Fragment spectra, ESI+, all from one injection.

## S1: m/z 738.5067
55.0551 (18, C4H7+), 67.0551 (61, C5H7+), 69.0707 (17, C5H9+), 79.0550 (27, C6H7+), 81.0706 (60, C6H9+), 91.0548 (16, C7H7+), 93.0705 (31, C7H9+), 95.0861 (36, C7H11+), 105.0703 (11, C8H9+), 107.0859 (12, C8H11+), 109.1016 (15, C8H13+), 121.1016 (11, C9H13+), 236.1494 (14, C10H22NO5+), 304.2637 (28, C20H34NO+), 306.2788 (33, C20H36NO+), 335.2572 (13), 597.4877 (100, C39H65O4+ (loss of C2H8NO4P)), 598.4909 (14)
Best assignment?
Level 3: PE 36:5 | C41H72NO8P | [M+H]+. Energy setting: 27.5.

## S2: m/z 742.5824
55.0552 (7, C4H7+), 67.0551 (14, C5H7+), 69.0708 (7, C5H9+), 79.0550 (10, C6H7+), 81.0707 (12, C6H9+), 82.0658 (7, C5H8N+), 91.0549 (9, C7H7+), 93.0705 (11, C7H9+), 94.0657 (17, C6H8N+), 95.0736 (7), 95.0863 (7, C7H11+), 105.0703 (7, C8H9+), 119.0859 (7, C9H11+), 250.2526 (9, C17H32N+), 262.2531 (100, C18H32N+), 280.2647 (7, C18H34NO+), 544.5089 (24, C36H66NO2+ (loss of C6H14O7)), 562.5188 (14, C36H68NO3+ (loss of C6H12O6))
What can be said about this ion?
Likely formula C42H79NO9 ([M+H]+, ion C42H80NO9+). Class: Sphingolipids. Confidence 0.98. Energy setting: 27.5.

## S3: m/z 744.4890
55.0552 (23, C4H7+), 67.0551 (27, C5H7+), 69.0707 (27, C5H9+), 79.0550 (22, C6H7+), 81.0706 (31, C6H9+), 83.0862 (24, C6H11+), 93.0704 (38, C7H9+), 95.0861 (51, C7H11+), 107.0860 (27, C8H11+), 121.1015 (19, C9H13+), 135.1169 (54, C10H15+), 145.1013 (20, C11H13+), 163.1118 (56, C11H15O+), 227.1279 (69, C12H19O4+), 283.1541 (96, C15H23O5+), 339.2894 (95, C21H39O3+), 547.3994 (100, C33H55O6+ (loss of C6H15NO6)), 548.4051 (12)
Identity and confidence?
Likely formula C39H66O12 ([M+NH4]+, ion C39H70NO12+). Confidence 0.93. Energy setting: 27.5.

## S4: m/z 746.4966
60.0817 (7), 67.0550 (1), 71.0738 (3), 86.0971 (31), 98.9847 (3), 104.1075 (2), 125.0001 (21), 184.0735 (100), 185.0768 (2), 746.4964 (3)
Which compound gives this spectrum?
Unknown. Energy setting: 27.5.

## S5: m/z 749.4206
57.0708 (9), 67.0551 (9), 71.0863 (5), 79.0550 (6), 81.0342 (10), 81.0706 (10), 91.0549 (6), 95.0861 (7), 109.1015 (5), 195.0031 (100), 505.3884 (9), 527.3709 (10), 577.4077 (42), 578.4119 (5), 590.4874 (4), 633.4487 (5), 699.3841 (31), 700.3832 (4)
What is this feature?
Unassigned. Energy setting: 27.5.

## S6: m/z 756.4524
55.0551 (21, C4H7+), 67.0551 (71, C5H7+), 69.0707 (22, C5H9+), 79.0549 (51, C6H7+), 81.0706 (92, C6H9+), 91.0548 (60, C7H7+), 93.0704 (49, C7H9+), 95.0861 (22, C7H11+), 105.0703 (39, C8H9+), 107.0860 (43, C8H11+), 109.1016 (44, C8H13+), 133.1013 (57, C10H13+), 151.1118 (23, C10H15O+), 253.1435 (100, C14H21O4+), 269.1749 (45, C15H25O4+), 365.2327 (24, C21H33O5+), 465.2842 (21, C26H41O7+), 559.3626 (60, C33H51O7+ (loss of C6H15NO6))
What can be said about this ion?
Likely formula C39H62O13 ([M+NH4]+, ion C39H66NO13+). Confidence 0.93. Energy setting: 27.5.

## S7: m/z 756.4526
55.0551 (26, C4H7+), 67.0551 (50, C5H7+), 69.0707 (28, C5H9+), 79.0549 (40, C6H7+), 81.0706 (67, C6H9+), 83.0863 (19, C6H11+), 91.0549 (34, C7H7+), 93.0705 (34, C7H9+), 95.0861 (20, C7H11+), 105.0704 (24, C8H9+), 107.0860 (24, C8H11+), 133.1013 (26, C10H13+), 223.1323 (16, C13H19O3+), 253.1437 (17, C14H21O4+), 269.1747 (50, C15H25O4+), 291.1954 (92, C18H27O3+), 365.2325 (37, C21H33O5+), 559.3631 (100, C33H51O7+ (loss of C6H15NO6))
Identity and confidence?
Likely formula C39H62O13 ([M+NH4]+, ion C39H66NO13+). Confidence 0.94. Energy setting: 27.5.

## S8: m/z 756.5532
60.0817 (6, C3H10N+), 67.0551 (1), 71.0738 (4), 81.0706 (1), 86.0971 (29, C5H12N+), 98.9847 (3), 104.1075 (2), 125.0001 (20, C2H6O4P+), 184.0735 (100, C5H15NO4P+), 185.0773 (1), 756.5580 (1, C42H79NO8P+ precursor)
What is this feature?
Lipid: PC 34:3 (C42H78NO8P, [M+H]+). Energy setting: 27.5.

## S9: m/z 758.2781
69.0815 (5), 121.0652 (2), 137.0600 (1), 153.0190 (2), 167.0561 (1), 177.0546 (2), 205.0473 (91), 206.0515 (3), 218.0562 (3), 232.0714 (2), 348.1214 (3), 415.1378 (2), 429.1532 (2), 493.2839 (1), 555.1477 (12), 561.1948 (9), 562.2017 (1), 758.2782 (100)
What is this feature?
No confident match or formula. Energy setting: 27.5.

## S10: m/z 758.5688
60.0817 (7, C3H10N+), 71.0738 (4), 86.0971 (34, C5H12N+), 98.9846 (4, H4O4P+), 104.1075 (2), 125.0001 (23, C2H6O4P+), 184.0735 (100, C5H15NO4P+), 185.0770 (2), 758.5707 (2, C42H81NO8P+ precursor)
What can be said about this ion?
Level 3: PC 34:2 | C42H80NO8P | [M+H]+. Energy setting: 27.5.

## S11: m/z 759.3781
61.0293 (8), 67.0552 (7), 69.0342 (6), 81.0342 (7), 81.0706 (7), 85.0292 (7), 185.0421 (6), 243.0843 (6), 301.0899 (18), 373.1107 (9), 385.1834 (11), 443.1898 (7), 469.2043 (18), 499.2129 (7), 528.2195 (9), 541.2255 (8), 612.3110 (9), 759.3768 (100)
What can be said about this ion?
Unassigned. Energy setting: 27.5.

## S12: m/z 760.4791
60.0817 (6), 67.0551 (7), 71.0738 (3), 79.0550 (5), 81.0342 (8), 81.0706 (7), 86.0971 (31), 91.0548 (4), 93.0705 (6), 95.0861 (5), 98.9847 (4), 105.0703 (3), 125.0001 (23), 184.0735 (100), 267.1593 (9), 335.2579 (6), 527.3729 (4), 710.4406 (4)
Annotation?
Not annotated. Energy setting: 27.5.

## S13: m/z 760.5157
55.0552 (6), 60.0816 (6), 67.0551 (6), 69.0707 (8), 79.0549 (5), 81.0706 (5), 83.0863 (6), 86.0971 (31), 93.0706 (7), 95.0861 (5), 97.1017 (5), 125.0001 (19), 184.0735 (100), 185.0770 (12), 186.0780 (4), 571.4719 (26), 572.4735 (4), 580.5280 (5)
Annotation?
Not annotated. Energy setting: 27.5.

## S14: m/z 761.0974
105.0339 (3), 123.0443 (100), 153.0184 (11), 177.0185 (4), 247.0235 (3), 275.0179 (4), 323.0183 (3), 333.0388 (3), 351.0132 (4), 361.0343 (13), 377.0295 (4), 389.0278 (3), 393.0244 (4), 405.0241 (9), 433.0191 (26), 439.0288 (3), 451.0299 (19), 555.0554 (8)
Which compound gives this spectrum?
Unassigned. Energy setting: 27.5.

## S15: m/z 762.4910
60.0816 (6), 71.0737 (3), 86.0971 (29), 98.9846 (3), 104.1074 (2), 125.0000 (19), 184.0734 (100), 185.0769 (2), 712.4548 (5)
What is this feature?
Unassigned. Energy setting: 27.5.

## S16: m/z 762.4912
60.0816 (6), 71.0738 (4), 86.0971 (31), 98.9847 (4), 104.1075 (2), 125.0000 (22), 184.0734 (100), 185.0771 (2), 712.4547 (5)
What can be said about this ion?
No annotation. Energy setting: 27.5.

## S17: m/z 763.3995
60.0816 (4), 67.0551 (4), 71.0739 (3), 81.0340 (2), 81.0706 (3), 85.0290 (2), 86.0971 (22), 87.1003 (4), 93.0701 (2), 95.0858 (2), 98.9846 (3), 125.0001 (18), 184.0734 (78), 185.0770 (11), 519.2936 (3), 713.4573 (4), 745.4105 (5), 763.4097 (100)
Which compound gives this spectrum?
No annotation. Energy setting: 27.5.

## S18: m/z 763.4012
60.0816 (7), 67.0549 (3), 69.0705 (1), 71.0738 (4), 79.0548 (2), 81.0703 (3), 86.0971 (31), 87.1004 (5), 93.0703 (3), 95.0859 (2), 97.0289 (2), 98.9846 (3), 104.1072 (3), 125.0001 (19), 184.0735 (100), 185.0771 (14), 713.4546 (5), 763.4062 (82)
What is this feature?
No confident match or formula. Energy setting: 27.5.

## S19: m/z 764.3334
79.0549 (3), 103.0547 (4), 105.0704 (5, C8H9+), 107.0496 (7, C7H7O+), 123.0444 (6, C7H7O2+), 131.0492 (6, C9H7O+), 133.0650 (5, C9H9O+), 151.0754 (3), 161.0599 (6, C10H9O2+), 163.0754 (11, C10H11O2+), 167.0704 (100, C9H11O3+), 168.0738 (4), 181.0860 (4), 193.0861 (15, C11H13O3+), 233.1170 (3), 355.1539 (10, C21H23O5+), 387.1801 (13, C22H27O6+), 405.1909 (31, C22H29O7+)
Best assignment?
Likely formula C34H50O18 ([M+NH4]+, ion C34H54NO18+). Class: Lignan glycosides. Confidence 0.98. Energy setting: 27.5.

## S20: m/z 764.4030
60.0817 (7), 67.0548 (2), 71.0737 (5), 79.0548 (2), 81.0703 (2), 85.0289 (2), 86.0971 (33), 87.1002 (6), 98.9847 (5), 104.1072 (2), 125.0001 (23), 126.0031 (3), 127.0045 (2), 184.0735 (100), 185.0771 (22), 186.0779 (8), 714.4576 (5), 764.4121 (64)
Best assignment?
Unassigned. Energy setting: 27.5.

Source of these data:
Species named by the depositors: Persicaria chinensis
Acquired on: Q Exactive
Title: Reference metabolome of Persicaria chinensis, several tissues, redundant spectra removed
